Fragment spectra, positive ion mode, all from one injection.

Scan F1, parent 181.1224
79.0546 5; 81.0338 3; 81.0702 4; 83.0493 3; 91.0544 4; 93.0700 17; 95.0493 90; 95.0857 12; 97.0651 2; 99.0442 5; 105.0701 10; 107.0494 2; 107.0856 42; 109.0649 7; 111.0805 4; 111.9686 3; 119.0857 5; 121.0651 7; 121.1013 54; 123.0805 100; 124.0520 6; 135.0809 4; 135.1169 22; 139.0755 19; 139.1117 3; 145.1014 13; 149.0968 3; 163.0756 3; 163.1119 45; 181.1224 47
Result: Composition C11H17O2+; not identified further. Estimated probability 0.99. RT = 5.9 min.
Fragment ions: m/z 79.0546 C6H7+ | m/z 93.0700 C7H9+ loss of C4H8O2 | m/z 95.0493 C6H7O+ loss of C5H10O | m/z 95.0857 C7H11+ loss of C4H6O2 | m/z 99.0442 C5H7O2+ loss of C6H10 | m/z 105.0701 C8H9+ loss of C3H8O2 | m/z 107.0856 C8H11+ loss of C3H6O2 | m/z 109.0649 C7H9O+ loss of C4H8O | m/z 111.0805 C7H11O+ loss of C4H6O | m/z 119.0857 C9H11+ loss of C2H6O2 | m/z 121.0651 C8H9O+ loss of C3H8O | m/z 121.1013 C9H13+ loss of C2H4O2 | m/z 123.0805 C8H11O+ loss of C3H6O | m/z 135.0809 C9H11O+ loss of C2H6O | m/z 135.1169 C10H15+ loss of CH2O2 | m/z 139.0755 C8H11O2+ loss of C3H6 | m/z 145.1014 C11H13+ loss of 2 H2O | m/z 163.1119 C11H15O+ loss of H2O | m/z 181.1224 precursor

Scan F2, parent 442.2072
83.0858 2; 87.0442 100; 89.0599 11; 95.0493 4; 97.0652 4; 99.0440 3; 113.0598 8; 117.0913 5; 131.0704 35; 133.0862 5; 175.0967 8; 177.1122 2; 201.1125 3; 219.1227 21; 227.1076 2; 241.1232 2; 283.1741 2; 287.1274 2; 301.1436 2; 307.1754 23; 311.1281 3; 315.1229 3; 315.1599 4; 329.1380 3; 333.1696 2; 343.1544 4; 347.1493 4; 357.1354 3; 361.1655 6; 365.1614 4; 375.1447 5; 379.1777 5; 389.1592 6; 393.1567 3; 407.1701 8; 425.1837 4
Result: Composition C21H32NO9+; not identified further. Estimated probability 0.99. RT = 6.0 min.
Fragment ions: m/z 87.0442 C4H7O2+ | m/z 89.0599 C4H9O2+ | m/z 113.0598 C6H9O2+ | m/z 117.0913 C6H13O2+ | m/z 131.0704 C6H11O3+ | m/z 133.0862 C6H13O3+ | m/z 175.0967 C8H15O4+ | m/z 219.1227 C10H19O5+ | m/z 307.1754 C14H27O7+ | m/z 343.1544 C20H23O5+ loss of CH9NO4 | m/z 361.1655 C20H25O6+ loss of CH7NO3 | m/z 375.1447 C20H23O7+ loss of CH9NO2 | m/z 389.1592 C21H25O7+ loss of 2 H2O + NH3 | m/z 407.1701 C21H27O8+ loss of H2O + NH3

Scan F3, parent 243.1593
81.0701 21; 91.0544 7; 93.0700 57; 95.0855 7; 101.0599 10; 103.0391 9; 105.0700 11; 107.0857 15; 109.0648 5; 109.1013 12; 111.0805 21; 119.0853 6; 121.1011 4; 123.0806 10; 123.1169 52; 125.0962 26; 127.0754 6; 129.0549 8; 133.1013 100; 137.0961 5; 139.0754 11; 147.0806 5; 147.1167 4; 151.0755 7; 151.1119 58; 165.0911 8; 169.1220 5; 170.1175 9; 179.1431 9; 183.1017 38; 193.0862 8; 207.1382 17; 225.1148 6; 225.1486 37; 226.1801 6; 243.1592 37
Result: Likely formula C13H22O4 ([M+H]+, ion C13H23O4+). Estimated probability 0.89. RT = 5.8 min.
Fragment ions: m/z 81.0701 C6H9+ | m/z 91.0544 C7H7+ | m/z 93.0700 C7H9+ | m/z 95.0855 C7H11+ | m/z 101.0599 C5H9O2+ | m/z 103.0391 C4H7O3+ | m/z 105.0700 C8H9+ | m/z 107.0857 C8H11+ | m/z 109.0648 C7H9O+ | m/z 109.1013 C8H13+ | m/z 111.0805 C7H11O+ | m/z 119.0853 C9H11+ | m/z 121.1011 C9H13+ | m/z 123.0806 C8H11O+ | m/z 123.1169 C9H15+ | m/z 125.0962 C8H13O+ | m/z 127.0754 C7H11O2+ | m/z 129.0549 C6H9O3+ | m/z 133.1013 C10H13+ | m/z 137.0961 C9H13O+ | m/z 139.0754 C8H11O2+ | m/z 147.0806 C10H11O+ loss of C3H12O3 | m/z 147.1167 C11H15+ loss of C2H8O4 | m/z 151.1119 C10H15O+ loss of C3H8O3 | m/z 165.0911 C10H13O2+ loss of C3H10O2 | m/z 169.1220 C10H17O2+ loss of C3H6O2 | m/z 179.1431 C12H19O+ loss of CH2O2 + H2O | m/z 183.1017 C10H15O3+ loss of C3H8O | m/z 207.1382 C13H19O2+ loss of 2 H2O | m/z 225.1486 C13H21O3+ loss of H2O | m/z 243.1592 precursor

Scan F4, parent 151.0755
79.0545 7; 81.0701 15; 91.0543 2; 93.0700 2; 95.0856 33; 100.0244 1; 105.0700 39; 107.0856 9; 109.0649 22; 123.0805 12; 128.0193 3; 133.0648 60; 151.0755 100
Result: Composition C9H11O2+; not identified further. Estimated probability 1.00. RT = 6.0 min.
Fragment ions: m/z 79.0545 C6H7+ loss of C3H4O2 | m/z 81.0701 C6H9+ loss of C3H2O2 | m/z 95.0856 C7H11+ loss of C2O2 | m/z 105.0700 C8H9+ loss of CH2O2 | m/z 107.0856 C8H11+ loss of CO2 | m/z 109.0649 C7H9O+ loss of C2H2O | m/z 123.0805 C8H11O+ loss of CO | m/z 133.0648 C9H9O+ loss of H2O | m/z 151.0755 precursor

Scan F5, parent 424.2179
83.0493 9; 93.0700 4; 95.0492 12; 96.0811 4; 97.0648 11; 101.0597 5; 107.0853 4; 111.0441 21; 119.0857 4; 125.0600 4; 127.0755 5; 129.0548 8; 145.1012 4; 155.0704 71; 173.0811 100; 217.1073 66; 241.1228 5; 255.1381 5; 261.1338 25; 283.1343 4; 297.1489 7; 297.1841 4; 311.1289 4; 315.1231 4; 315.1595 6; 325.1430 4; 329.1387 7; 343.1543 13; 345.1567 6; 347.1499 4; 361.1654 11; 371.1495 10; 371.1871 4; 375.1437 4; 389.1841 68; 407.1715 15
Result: Likely formula C18H30O10 ([M+NH4]+, ion C18H34NO10+). Likely class: Carboxylic acids and derivatives. Estimated probability 0.99. RT = 5.9 min.
Fragment ions: m/z 83.0493 C5H7O+ | m/z 95.0492 C6H7O+ | m/z 97.0648 C6H9O+ | m/z 101.0597 C5H9O2+ | m/z 111.0441 C6H7O2+ | m/z 127.0755 C7H11O2+ | m/z 129.0548 C6H9O3+ | m/z 155.0704 C8H11O3+ | m/z 173.0811 C8H13O4+ | m/z 217.1073 C10H17O5+ | m/z 261.1338 C12H21O6+

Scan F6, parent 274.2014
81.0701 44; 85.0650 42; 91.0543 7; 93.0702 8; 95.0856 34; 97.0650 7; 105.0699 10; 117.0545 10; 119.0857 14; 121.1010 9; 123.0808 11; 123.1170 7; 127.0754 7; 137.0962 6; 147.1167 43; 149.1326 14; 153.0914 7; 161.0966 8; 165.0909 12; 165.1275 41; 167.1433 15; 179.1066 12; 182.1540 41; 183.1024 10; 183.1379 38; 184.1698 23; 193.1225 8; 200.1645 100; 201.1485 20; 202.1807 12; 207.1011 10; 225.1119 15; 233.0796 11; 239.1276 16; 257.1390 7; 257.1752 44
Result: Composition C14H28NO4+; not identified further. Estimated probability 0.97. RT = 6.0 min.
Fragment ions: m/z 81.0701 C6H9+ | m/z 85.0650 C5H9O+ | m/z 91.0543 C7H7+ | m/z 93.0702 C7H9+ | m/z 95.0856 C7H11+ | m/z 97.0650 C6H9O+ | m/z 105.0699 C8H9+ | m/z 117.0545 C5H9O3+ | m/z 119.0857 C9H11+ | m/z 121.1010 C9H13+ | m/z 123.0808 C8H11O+ | m/z 123.1170 C9H15+ | m/z 127.0754 C7H11O2+ | m/z 137.0962 C9H13O+ | m/z 147.1167 C11H15+ | m/z 149.1326 C11H17+ | m/z 161.0966 C11H13O+ | m/z 165.1275 C11H17O+ | m/z 167.1433 C11H19O+ | m/z 179.1066 C11H15O2+ loss of C3H13NO2 | m/z 182.1540 C11H20NO+ loss of C3H8O3 | m/z 183.1379 C11H19O2+ loss of C3H9NO2 | m/z 184.1698 C11H22NO+ loss of C3H6O3 | m/z 193.1225 C12H17O2+ loss of C2H11NO2 | m/z 200.1645 C11H22NO2+ loss of C3H6O2 | m/z 201.1485 C11H21O3+ loss of C3H7NO | m/z 202.1807 C11H24NO2+ loss of C3H4O2 | m/z 257.1752 C14H25O4+ loss of NH3

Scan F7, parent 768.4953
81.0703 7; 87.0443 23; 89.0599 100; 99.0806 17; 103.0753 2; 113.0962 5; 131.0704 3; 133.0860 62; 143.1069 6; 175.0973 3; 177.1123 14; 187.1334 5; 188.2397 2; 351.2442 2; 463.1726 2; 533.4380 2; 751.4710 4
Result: Likely formula C34H70O17 ([M+NH4]+, ion C34H74NO17+). Likely class: Organooxygen compounds. Estimated probability 0.92. RT = 5.9 min.
Chance of each structure for C34H70O17 [M+NH4]+: CCC(CO)(COCCOCCOCCOCCOCCOCCOCCO)COCCOCCOCCOCCOCCOCCOCCO (in silico) 7% | CCC(COCCOCCOCCOCCO)(COCCOCCOCCOCCOCCO)COCCOCCOCCOCCOCCO (in silico) 4% | not listed 89%
Fragment ions: m/z 81.0703 C6H9+ | m/z 87.0443 C4H7O2+ | m/z 89.0599 C4H9O2+ | m/z 99.0806 C6H11O+ | m/z 113.0962 C7H13O+ | m/z 133.0860 C6H13O3+ | m/z 143.1069 C8H15O2+ | m/z 177.1123 C8H17O4+ | m/z 187.1334 C10H19O3+

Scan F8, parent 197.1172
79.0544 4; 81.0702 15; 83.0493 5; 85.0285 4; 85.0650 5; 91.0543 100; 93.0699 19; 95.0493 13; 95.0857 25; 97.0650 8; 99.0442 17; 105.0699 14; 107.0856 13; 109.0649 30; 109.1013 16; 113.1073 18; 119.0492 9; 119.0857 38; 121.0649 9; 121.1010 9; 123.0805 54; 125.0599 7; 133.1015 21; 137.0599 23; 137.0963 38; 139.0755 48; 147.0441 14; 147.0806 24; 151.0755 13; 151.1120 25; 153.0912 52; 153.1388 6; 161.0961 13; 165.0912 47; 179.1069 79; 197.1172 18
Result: Likely formula C11H16O3 ([M+H]+, ion C11H17O3+). Estimated probability 0.72. RT = 5.8 min.
Fragment ions: m/z 79.0544 C6H7+ | m/z 81.0702 C6H9+ | m/z 83.0493 C5H7O+ | m/z 85.0285 C4H5O2+ | m/z 85.0650 C5H9O+ | m/z 91.0543 C7H7+ | m/z 93.0699 C7H9+ | m/z 95.0493 C6H7O+ | m/z 95.0857 C7H11+ | m/z 97.0650 C6H9O+ | m/z 99.0442 C5H7O2+ loss of C6H10O | m/z 105.0699 C8H9+ loss of C3H8O3 | m/z 107.0856 C8H11+ loss of C3H6O3 | m/z 109.0649 C7H9O+ loss of C4H8O2 | m/z 109.1013 C8H13+ loss of C3H4O3 | m/z 119.0492 C8H7O+ loss of C3H10O2 | m/z 119.0857 C9H11+ loss of C2H6O3 | m/z 121.0649 C8H9O+ loss of C3H8O2 | m/z 121.1010 C9H13+ loss of C2H4O3 | m/z 123.0805 C8H11O+ loss of C3H6O2 | m/z 125.0599 C7H9O2+ loss of C4H8O | m/z 133.1015 C10H13+ loss of CH2O2 + H2O | m/z 137.0599 C8H9O2+ loss of C3H8O | m/z 137.0963 C9H13O+ loss of C2H4O2 | m/z 139.0755 C8H11O2+ loss of C3H6O | m/z 147.0806 C10H11O+ loss of CH6O2 | m/z 151.0755 C9H11O2+ loss of C2H6O | m/z 151.1120 C10H15O+ loss of CH2O2 | m/z 153.0912 C9H13O2+ loss of C2H4O | m/z 161.0961 C11H13O+ loss of 2 H2O | m/z 165.0912 C10H13O2+ loss of CH4O | m/z 179.1069 C11H15O2+ loss of H2O | m/z 197.1172 precursor

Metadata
Source given for the study: environmental samples
MS platform: Q Exactive
Study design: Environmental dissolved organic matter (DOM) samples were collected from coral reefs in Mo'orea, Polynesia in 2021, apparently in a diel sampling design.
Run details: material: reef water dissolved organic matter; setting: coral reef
Title: Moorea2021 Diel PearlJam Recharge
